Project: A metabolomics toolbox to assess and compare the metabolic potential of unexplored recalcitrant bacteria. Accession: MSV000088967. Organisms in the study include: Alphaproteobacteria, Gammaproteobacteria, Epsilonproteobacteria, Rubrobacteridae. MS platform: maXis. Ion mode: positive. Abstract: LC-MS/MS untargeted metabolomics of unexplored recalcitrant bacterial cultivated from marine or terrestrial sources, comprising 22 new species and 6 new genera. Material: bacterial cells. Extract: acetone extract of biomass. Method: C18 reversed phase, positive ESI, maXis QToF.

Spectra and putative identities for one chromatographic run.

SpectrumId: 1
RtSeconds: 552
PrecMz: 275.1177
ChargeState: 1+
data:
- [154.0650, 31.84, "C11H8N+"]
- [155.0607, 12.15, "C10H7N2+"]
- [181.0760, 38.77, "C12H9N2+ loss of C6H6O"]
- [182.0800, 5.59]
- [234.9513, 5.05]
- [275.1183, 100.00, "precursor"]
-> C18H15N2O+; most likely C18H14N2O as [M+H]+. No structure assigned. Confidence 1.00.
Ranked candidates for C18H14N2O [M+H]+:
Marinoquinoline D, Oc1ccc(Cc2nc3ccccc3c3cc[nH]c23)cc1 (0.12)
Oc1ccc(Cc2nccc3c2[nH]c2ccccc23)cc1 (in silico) (0.06)
something else (0.82)

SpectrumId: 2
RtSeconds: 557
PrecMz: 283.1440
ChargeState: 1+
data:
- [154.0651, 5.94, "C11H8N+"]
- [181.0762, 21.17, "C12H9N2+"]
- [182.0837, 58.45, "C12H10N2+•"]
- [183.0872, 7.54]
- [193.0764, 4.71, "C13H9N2+ loss of C4H10O2"]
- [195.0918, 13.70, "C13H11N2+ loss of C4H8O2"]
- [196.0959, 3.74]
- [207.0912, 4.32, "C14H11N2+ loss of C3H8O2"]
- [223.1242, 3.70, "C15H15N2+ loss of C2H4O2"]
- [237.1401, 4.28, "C16H17N2+ loss of CH2O2"]
- [265.1337, 24.89, "C17H17N2O+ loss of H2O"]
- [266.1367, 5.24]
- [283.1446, 100.00, "precursor"]
-> C17H19N2O2+; most likely C17H18N2O2 as [M+H]+. No structure assigned. Confidence 0.99.
Ranked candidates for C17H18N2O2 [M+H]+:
O=C(O)CCCCCc1nccc2c1[nH]c1ccccc12 (in silico) (0.15)
something else (0.85)

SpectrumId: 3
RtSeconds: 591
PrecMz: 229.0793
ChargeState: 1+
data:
- [129.0570, 1.36]
- [154.0650, 9.27, "C11H8N+ loss of C2H5NS"]
- [155.0621, 1.81]
- [169.0756, 6.62, "C11H9N2+ loss of C2H4S"]
- [170.0827, 4.03]
- [172.0216, 0.95, "C10H6NS+ loss of C3H7N"]
- [173.0291, 2.96, "C10H7NS+•"]
- [179.0601, 2.40, "C12H7N2+ loss of CH6S"]
- [180.0680, 1.19]
- [181.0762, 13.42, "C12H9N2+ loss of CH4S"]
- [182.0831, 10.14, "C12H10N2+•"]
- [183.0862, 1.79]
- [186.0375, 6.73, "C11H8NS+ loss of C2H5N"]
- [213.0485, 4.49, "C12H9N2S+ loss of CH4"]
- [214.0556, 22.85, "C12H10N2S+•"]
- [215.0590, 3.59]
- [216.0518, 1.00]
- [229.0793, 100.00, "precursor"]
-> C13H13N2S+; most likely C13H12N2S as [M+H]+. No structure assigned. Confidence 0.98.
Ranked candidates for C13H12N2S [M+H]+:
1-methyl-4-methylthio-beta-carboline, CSc1cnc(C)c2[nH]c3ccccc3c12 (0.23)
something else (0.77)

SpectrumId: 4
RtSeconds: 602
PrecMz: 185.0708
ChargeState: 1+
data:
- [61.0096, 4.82]
- [97.9689, 4.09]
- [113.0389, 6.82, "C9H5+ loss of C2H4N2O"]
- [125.0954, 4.06]
- [127.0944, 4.06]
- [130.0647, 6.18, "C9H8N+ loss of C2HNO"]
- [140.0493, 21.11, "C10H6N+ loss of CH3NO"]
- [167.0608, 18.77, "C11H7N2+ loss of H2O"]
- [185.0710, 100.00, "precursor"]
-> C11H9N2O+; most likely C11H8N2O as [M+H]+. No structure assigned. Confidence 0.97.

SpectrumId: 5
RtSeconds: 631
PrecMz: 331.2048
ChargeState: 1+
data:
- [81.0693, 7.25, "C6H9+"]
- [95.0854, 4.89, "C7H11+"]
- [97.0113, 6.99, "C5H5S+"]
- [132.0112, 5.05, "C4H6NO2S+"]
- [191.1429, 4.53, "C13H19O+"]
- [210.1851, 100.00, "C13H24NO+"]
- [211.1875, 17.59]
- [225.1305, 6.23, "C13H21OS+"]
- [242.1547, 5.53]
- [251.1456, 18.30, "C15H23OS+ loss of CH8N2O2"]
- [268.1725, 33.50, "C15H26NOS+ loss of CH5NO2"]
- [269.1748, 5.10]
- [285.1995, 7.53, "C15H29N2OS+ loss of CH2O2"]
- [286.1831, 24.43, "C15H28NO2S+ loss of CH3NO"]
- [314.1781, 30.13, "C16H28NO3S+ loss of NH3"]
- [315.1797, 6.38]
- [331.2058, 33.52, "precursor"]
-> The ion is C16H31N2O3S+. Likely class: Carboxylic acids and derivatives. Confidence 0.96.

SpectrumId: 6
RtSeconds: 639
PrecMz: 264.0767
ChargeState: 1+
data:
- [139.0546, 1.49, "C11H7+"]
- [140.0491, 2.45, "C10H6N+"]
- [154.0648, 1.50, "C11H8N+"]
- [164.0491, 3.62]
- [166.0652, 10.60, "C12H8N+ loss of C3H2N2O2"]
- [167.0691, 1.73]
- [179.0596, 2.77, "C12H7N2+ loss of C3H3NO2"]
- [180.0668, 1.36]
- [181.0755, 1.21, "C12H9N2+ loss of C3HNO2"]
- [191.0605, 2.11, "C13H7N2+ loss of C2H3NO2"]
- [192.0678, 12.61, "C13H8N2+•"]
- [193.0749, 5.42, "C13H9N2+ loss of C2HNO2"]
- [194.0743, 1.36]
- [206.0711, 2.61, "C13H8N3+ loss of C2H2O2"]
- [207.0781, 3.35, "C13H9N3+•"]
- [208.0858, 1.38, "C13H10N3+ loss of C2O2"]
- [218.0701, 1.97, "C14H8N3+ loss of CH2O2"]
- [219.0777, 1.80]
- [220.0869, 28.91, "C14H10N3+ loss of CO2"]
- [221.0901, 5.08]
- [264.0768, 100.00, "precursor"]
-> C15H10N3O2+; most likely C15H9N3O2 as [M+H]+. No structure assigned. Confidence 0.88.

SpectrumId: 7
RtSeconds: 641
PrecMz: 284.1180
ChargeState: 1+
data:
- [115.0536, 10.80, "C9H7+"]
- [140.0490, 15.06, "C10H6N+"]
- [167.0604, 9.84, "C11H7N2+"]
- [168.0672, 2.67]
- [185.0703, 2.51]
- [255.0916, 3.04]
- [256.0984, 5.47, "C18H12N2+•"]
- [257.1050, 2.17]
- [282.1017, 4.89]
- [284.1178, 100.00, "precursor"]
-> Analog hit: 1-(Quinolin-8-yl)-9H-pyrido[3,4-b]indole | c1cnc2c(-c3nccc4c3[nH]c3ccccc34)cccc2c1 | [M+H]+ | delta -12.0000 | -C. So [M+H]+ of C19H13N3. The scaffold is a hypothesis.

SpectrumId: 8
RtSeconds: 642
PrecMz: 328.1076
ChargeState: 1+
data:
- [228.0811, 8.95, "C17H10N+"]
- [253.0754, 6.43]
- [254.0835, 19.58, "C18H10N2+•"]
- [255.0909, 58.06, "C18H11N2+ loss of C2H3NO2"]
- [256.0951, 10.74]
- [280.0862, 12.73, "C19H10N3+ loss of CH4O2"]
- [281.0938, 47.02, "C19H11N3+•"]
- [282.1017, 100.00, "C19H12N3+ loss of CH2O2"]
- [283.1051, 18.14]
- [300.1134, 23.63, "C19H14N3O+ loss of CO"]
- [301.1158, 6.12]
- [310.0974, 27.73, "C20H12N3O+ loss of H2O"]
- [311.1004, 6.21]
- [328.1076, 36.23, "precursor"]
-> C20H14N3O2+; most likely C20H13N3O2 as [M+H]+. No structure assigned. Confidence 0.93.
Ranked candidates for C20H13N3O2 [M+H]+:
1-(1H-indol-3-yl)-9H-pyrido[3,4-b]indole-3-carboxylic acid, O=C(O)c1cc2c([nH]c3ccccc32)c(-c2c[nH]c3ccccc23)n1 (0.45)
Bisindolylmaleimide, O=C1N=C(O)C(c2c[nH]c3ccccc23)=C1c1c[nH]c2ccccc12 (0.07)
5,8-diphenylpyrido[3,4-d]pyridazine-7-carboxylic acid, O=C(O)c1nc(-c2ccccc2)c2cnncc2c1-c1ccccc1 (0.05)
O=C1NC(O)c2c1c1c3ccccc3[nH]c1c1[nH]c3ccccc3c21 (0.03)
something else (0.40)

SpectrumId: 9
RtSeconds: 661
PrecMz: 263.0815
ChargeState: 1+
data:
- [188.0494, 2.46]
- [189.0575, 2.94]
- [190.0651, 34.01, "C14H8N+ loss of C2H3NO2"]
- [191.0686, 4.64]
- [215.0609, 2.08]
- [216.0680, 24.71, "C15H8N2+•"]
- [217.0745, 13.04]
- [218.0798, 2.97]
- [244.0626, 1.95]
- [245.0711, 26.29, "C16H9N2O+ loss of H2O"]
- [246.0743, 5.03]
- [263.0817, 100.00, "precursor"]
-> C16H11N2O2+; most likely C16H10N2O2 as [M+H]+. No structure assigned. Confidence 0.95.
Ranked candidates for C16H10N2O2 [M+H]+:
5,8-dihydroquinolino[3,4-c]quinoline-6,7-dione, O=c1[nH]c2ccccc2c2c1c(=O)[nH]c1ccccc12 (0.14)
6H-indolo[2,3-b]quinoline-4-carboxylic acid, O=C(O)c1cccc2cc3c(nc12)[nH]c1ccccc13 (0.08)
5H-indolo[3,2-b]quinoline-11-carboxylic acid, O=C(O)c1c2nc3ccccc3c-2[nH]c2ccccc12 (0.06)
something else (0.72)

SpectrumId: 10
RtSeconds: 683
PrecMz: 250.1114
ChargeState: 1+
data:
- [69.0695, 5.10, "C5H9+"]
- [134.0454, 12.29, "C5H4N5+"]
- [182.0490, 100.00, "C6H8N5S+ loss of C5H8"]
- [182.1174, 4.59]
- [183.0516, 8.43]
- [194.0492, 12.01, "C7H8N5S+ loss of C4H8"]
- [250.1124, 26.76, "precursor"]
-> C11H16N5S+; most likely C11H15N5S as [M+H]+. No structure assigned. Likely class: Imidazopyrimidines. Confidence 0.97.
Ranked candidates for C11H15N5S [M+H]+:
N-(3-methylbut-2-enyl)-2-methylsulfanyl-7H-purin-6-amine, CSc1nc(NCC=C(C)C)c2[nH]cnc2n1 (0.34)
something else (0.66)

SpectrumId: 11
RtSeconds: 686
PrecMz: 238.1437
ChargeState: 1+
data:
- [94.0651, 13.31, "C6H8N+"]
- [120.0808, 7.26, "C8H10N+"]
- [134.0965, 6.11, "C9H12N+"]
- [150.1270, 5.15, "C10H16N+ loss of C3H4O3"]
- [174.1275, 9.07, "C12H16N+ loss of CH2O2 + H2O"]
- [192.1383, 100.00, "C12H18NO+ loss of CH2O2"]
- [193.1414, 13.65]
- [238.1437, 19.25, "precursor"]
-> C13H20NO3+; most likely C13H19NO3 as [M+H]+. No structure assigned. Confidence 0.94.

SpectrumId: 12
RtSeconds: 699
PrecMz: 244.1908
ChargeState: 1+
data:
- [67.0540, 9.55, "C5H7+"]
- [69.0699, 9.78, "C5H9+"]
- [79.0540, 11.65, "C6H7+"]
- [81.0696, 17.24, "C6H9+"]
- [83.0853, 18.09, "C6H11+"]
- [93.0702, 13.00, "C7H9+"]
- [95.0855, 18.86, "C7H11+"]
- [97.1012, 14.69, "C7H13+"]
- [107.0857, 12.85, "C8H11+"]
- [111.0806, 10.21, "C7H11O+"]
- [121.1016, 16.32, "C9H13+"]
- [163.1482, 51.86, "C12H19+ loss of CH7NO3"]
- [164.1512, 9.11]
- [173.1328, 11.54, "C13H17+ loss of H9NO3"]
- [180.1748, 100.00, "C12H22N+ loss of CH2O2 + H2O"]
- [181.1589, 24.45, "C12H21O+ loss of CH5NO2"]
- [198.1849, 25.29, "C12H24NO+ loss of CH2O2"]
- [208.1696, 67.19, "C13H22NO+ loss of 2 H2O"]
- [209.1544, 9.21, "C13H21O2+ loss of H2O + NH3"]
- [209.1728, 11.74]
- [226.1805, 74.17, "C13H24NO2+ loss of H2O"]
- [227.1830, 11.35]
-> The ion is C13H26NO3+. Likely class: Fatty Acyls. Confidence 1.00.

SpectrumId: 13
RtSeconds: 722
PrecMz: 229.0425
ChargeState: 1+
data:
- [86.0056, 33.86, "C3H4NS+"]
- [89.0382, 15.59, "C7H5+"]
- [116.0495, 24.58, "C8H6N+"]
- [144.0441, 100.00, "C9H6NO+ loss of C3H3NS"]
- [145.0478, 6.96]
- [229.0420, 5.13, "precursor"]
-> C12H9N2OS+; most likely C12H8N2OS as [M+H]+. No structure assigned. Likely class: Indoles and derivatives. Confidence 0.99.
Ranked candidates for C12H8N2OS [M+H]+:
Indothiazinone, O=C(c1nccs1)c1c[nH]c2ccccc12 (0.30)
O=C(c1cncs1)c1c[nH]c2ccccc12 (in silico) (0.06)
something else (0.64)

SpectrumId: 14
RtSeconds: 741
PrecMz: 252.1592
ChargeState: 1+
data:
- [94.0651, 14.42, "C6H8N+"]
- [96.0807, 10.18, "C6H10N+"]
- [108.0810, 5.74, "C7H10N+"]
- [120.0805, 6.57, "C8H10N+"]
- [138.0910, 28.47, "C8H12NO+"]
- [150.0911, 12.23, "C9H12NO+"]
- [162.1273, 4.12, "C11H16N+ loss of C3H6O3"]
- [185.0961, 9.35, "C13H13O+ loss of CH9NO2"]
- [188.1437, 5.84, "C13H18N+ loss of CH2O2 + H2O"]
- [206.1537, 100.00, "C13H20NO+ loss of CH2O2"]
- [207.1569, 16.89]
- [252.1595, 22.63, "precursor"]
-> C14H22NO3+; most likely C14H21NO3 as [M+H]+. No structure assigned. Confidence 0.97.

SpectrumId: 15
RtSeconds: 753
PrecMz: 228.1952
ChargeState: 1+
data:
- [67.0539, 37.65, "C5H7+"]
- [69.0698, 14.62, "C5H9+"]
- [79.0539, 10.63, "C6H7+"]
- [81.0695, 42.43, "C6H9+"]
- [83.0850, 30.42, "C6H11+"]
- [91.0545, 7.13, "C7H7+"]
- [93.0695, 11.99, "C7H9+"]
- [95.0854, 100.00, "C7H11+"]
- [96.0891, 7.85]
- [97.1009, 20.79, "C7H13+"]
- [107.0853, 6.66, "C8H11+"]
- [109.1009, 66.46, "C8H13+"]
- [111.0801, 8.04, "C7H11O+"]
- [119.0857, 12.38, "C9H11+"]
- [123.1169, 13.15, "C9H15+"]
- [133.1012, 13.07, "C10H13+ loss of C3H13NO2"]
- [137.0957, 6.85]
- [147.1166, 7.02, "C11H15+ loss of C2H11NO2"]
- [149.1323, 7.31, "C11H17+ loss of C2H9NO2"]
- [151.1472, 6.29, "C11H19+ loss of C2H7NO2"]
- [175.1480, 29.39, "C13H19+ loss of 2 H2O + NH3"]
- [193.1583, 8.62, "C13H21O+ loss of H2O + NH3"]
-> The ion is C13H26NO2+. Confidence 1.00.

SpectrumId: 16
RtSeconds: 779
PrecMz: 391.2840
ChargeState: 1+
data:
- [81.0697, 6.59, "C6H9+"]
- [91.0544, 8.37, "C7H7+"]
- [93.0700, 7.07, "C7H9+"]
- [95.0857, 5.84, "C7H11+"]
- [105.0697, 18.37, "C8H9+"]
- [107.0860, 7.12, "C8H11+"]
- [119.0852, 12.16, "C9H11+"]
- [131.0857, 5.72, "C10H11+"]
- [133.1004, 5.04, "C10H13+"]
- [145.1015, 5.39, "C11H13+"]
- [147.1173, 5.91, "C11H15+"]
- [159.1163, 5.91, "C12H15+"]
- [199.1474, 5.89, "C15H19+"]
- [207.1376, 5.07, "C13H19O2+"]
- [213.1640, 19.60, "C16H21+"]
- [245.1529, 7.26, "C16H21O2+"]
- [247.1700, 5.00, "C16H23O2+"]
- [259.1705, 4.83, "C17H23O2+"]
- [337.2533, 9.24, "C24H33O+ loss of 3 H2O"]
- [355.2631, 100.00, "C24H35O2+ loss of 2 H2O"]
- [356.2650, 20.67]
- [373.2728, 4.91, "C24H37O3+ loss of H2O"]
-> The ion is C24H39O4+. Likely class: Steroids and steroid derivatives. Confidence 1.00.

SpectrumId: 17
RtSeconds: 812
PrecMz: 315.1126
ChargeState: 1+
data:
- [241.0892, 6.80]
- [253.0883, 15.28, "C19H11N+•"]
- [254.0963, 46.68, "C19H12N+ loss of CH3NO2"]
- [255.0992, 14.33]
- [256.1000, 14.23]
- [267.0909, 4.81, "C19H11N2+ loss of CH4O2"]
- [268.0984, 8.48]
- [269.1071, 34.59, "C19H13N2+ loss of CH2O2"]
- [270.1131, 11.98]
- [271.1232, 100.00, "C19H15N2+ loss of CO2"]
- [272.1262, 19.15]
- [297.1023, 20.58, "C20H13N2O+ loss of H2O"]
- [315.1128, 12.68, "precursor"]
-> C20H15N2O2+; most likely C20H14N2O2 as [M+H]+. No structure assigned. Confidence 0.78.

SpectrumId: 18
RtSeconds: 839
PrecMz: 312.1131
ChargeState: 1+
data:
- [140.0495, 45.02, "C10H6N+"]
- [141.0531, 5.29]
- [167.0603, 100.00, "C11H7N2+"]
- [168.0636, 13.17]
- [185.0713, 30.42, "C11H9N2O+"]
- [195.0549, 38.04, "C12H7N2O+"]
- [196.0585, 5.79]
- [213.0659, 22.61]
- [241.0880, 5.01]
- [267.0912, 6.11, "C19H11N2+ loss of CH3NO"]
- [268.0991, 31.81, "C19H12N2+•"]
- [269.1072, 68.99, "C19H13N2+ loss of HNCO"]
- [270.1102, 11.72]
- [312.1133, 42.31, "precursor"]
-> C20H14N3O+; most likely C20H13N3O as [M+H]+. No structure assigned. Confidence 0.91.
Ranked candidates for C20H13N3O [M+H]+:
(1H-Indol-3-yl)(9H-pyrido[3,4-b]indol-1-yl)methanone, O=C(c1c[nH]c2ccccc12)c1nccc2c1[nH]c1ccccc12 (0.50)
Marinoquinoline F, O=C(c1c[nH]c2ccccc12)c1nc2ccccc2c2cc[nH]c12 (0.12)
something else (0.38)

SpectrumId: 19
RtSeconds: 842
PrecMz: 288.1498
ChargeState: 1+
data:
- [142.0642, 5.51, "C10H8N+"]
- [169.0762, 8.00, "C11H9N2+"]
- [194.0714, 10.75, "C12H8N3+ loss of C7H10"]
- [195.0786, 14.76, "C12H9N3+•"]
- [210.1027, 9.88, "C13H12N3+ loss of C6H6"]
- [288.1495, 100.00, "precursor"]
-> C19H18N3+; most likely C19H17N3 as [M+H]+. No structure assigned. Confidence 0.86.
Ranked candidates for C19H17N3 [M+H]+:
4-benzyl-8-ethyl-5H-pyrimido[5,4-b]indole, CCc1ccc2[nH]c3c(Cc4ccccc4)ncnc3c2c1 (0.23)
3-benzyl-5-(4-ethenylphenyl)pyrazin-2-amine, C=Cc1ccc(-c2cnc(N)c(Cc3ccccc3)n2)cc1 (0.07)
something else (0.70)

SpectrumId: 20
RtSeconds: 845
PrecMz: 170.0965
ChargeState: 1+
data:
- [65.0384, 6.07, "C5H5+"]
- [66.0465, 7.26]
- [92.0495, 20.50, "C6H6N+ loss of C6H6"]
- [93.0574, 42.09, "C6H7N+•"]
- [94.0611, 2.28]
- [152.0628, 2.31]
- [170.0968, 100.00, "precursor"]
-> Neutral formula C12H11N ([M+H]+); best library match Diphenylamine, SMILES c1ccc(Nc2ccccc2)cc1.

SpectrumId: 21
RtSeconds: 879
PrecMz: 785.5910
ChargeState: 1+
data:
- [81.0697, 4.55, "C6H9+"]
- [95.0854, 5.95, "C7H11+"]
- [107.0854, 4.90, "C8H11+"]
- [119.0855, 4.17, "C9H11+"]
- [133.1013, 4.40, "C10H13+"]
- [135.1169, 5.22, "C10H15+"]
- [215.1794, 5.26, "C16H23+"]
- [339.2680, 10.21, "C24H35O+"]
- [357.2787, 100.00, "C24H37O2+"]
- [358.2820, 25.59]
- [375.2886, 4.70, "C24H39O3+"]
-> The ion is C48H81O8+. Likely class: Steroids and steroid derivatives. Confidence 1.00.
Ranked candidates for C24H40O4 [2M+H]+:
Deoxycholic acid, CC(CCC(=O)O)C1CCC2C3CCC4CC(O)CCC4(C)C3CC(O)C12C (0.30)
ChenoDeoxyCholic acid, CC(CCC(=O)O)C1CCC2C3C(O)CC4CC(O)CCC4(C)C3CCC12C (0.13)
Hyodeoxycholic acid, CC(CCC(=O)O)C1CCC2C3CC(O)C4CC(O)CCC4(C)C3CCC12C (0.05)
CC(CCC(=O)O)C1CCC2C3CCC4CC(O)CCC4(C)C3C(O)CC12C (0.04)
1beta,3alpha-Dihydroxy-5beta-cholan-24-oic Acid, CC(CCC(=O)O)C1CCC2C3CCC4CC(O)CC(O)C4(C)C3CCC12C (0.03)
something else (0.45)

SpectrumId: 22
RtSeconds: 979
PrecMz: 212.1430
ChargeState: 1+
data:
- [93.0572, 4.78, "C6H7N+•"]
- [120.0809, 22.47, "C8H10N+ loss of C7H8"]
- [170.0964, 11.02, "C12H12N+ loss of C3H6"]
- [212.1432, 100.00, "precursor"]
-> C15H18N+; most likely C15H17N as [M+H]+. No structure assigned. Confidence 1.00.
Ranked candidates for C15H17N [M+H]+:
N-phenyl-4-propan-2-ylaniline, CC(C)c1ccc(Nc2ccccc2)cc1 (0.46)
something else (0.54)

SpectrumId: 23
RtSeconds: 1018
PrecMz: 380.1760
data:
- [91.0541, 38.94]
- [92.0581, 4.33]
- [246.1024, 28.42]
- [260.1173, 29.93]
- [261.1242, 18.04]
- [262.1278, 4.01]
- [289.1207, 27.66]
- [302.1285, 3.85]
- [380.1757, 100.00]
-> Not annotated.

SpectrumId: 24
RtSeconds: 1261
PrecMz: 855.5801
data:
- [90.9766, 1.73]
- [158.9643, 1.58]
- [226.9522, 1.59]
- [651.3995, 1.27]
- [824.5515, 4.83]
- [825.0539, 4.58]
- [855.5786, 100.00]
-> Unassigned.

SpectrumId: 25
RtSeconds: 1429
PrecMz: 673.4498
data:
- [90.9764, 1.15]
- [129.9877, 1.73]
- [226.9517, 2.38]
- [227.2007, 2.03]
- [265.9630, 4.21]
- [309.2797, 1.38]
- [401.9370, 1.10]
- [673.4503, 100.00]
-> Not annotated.
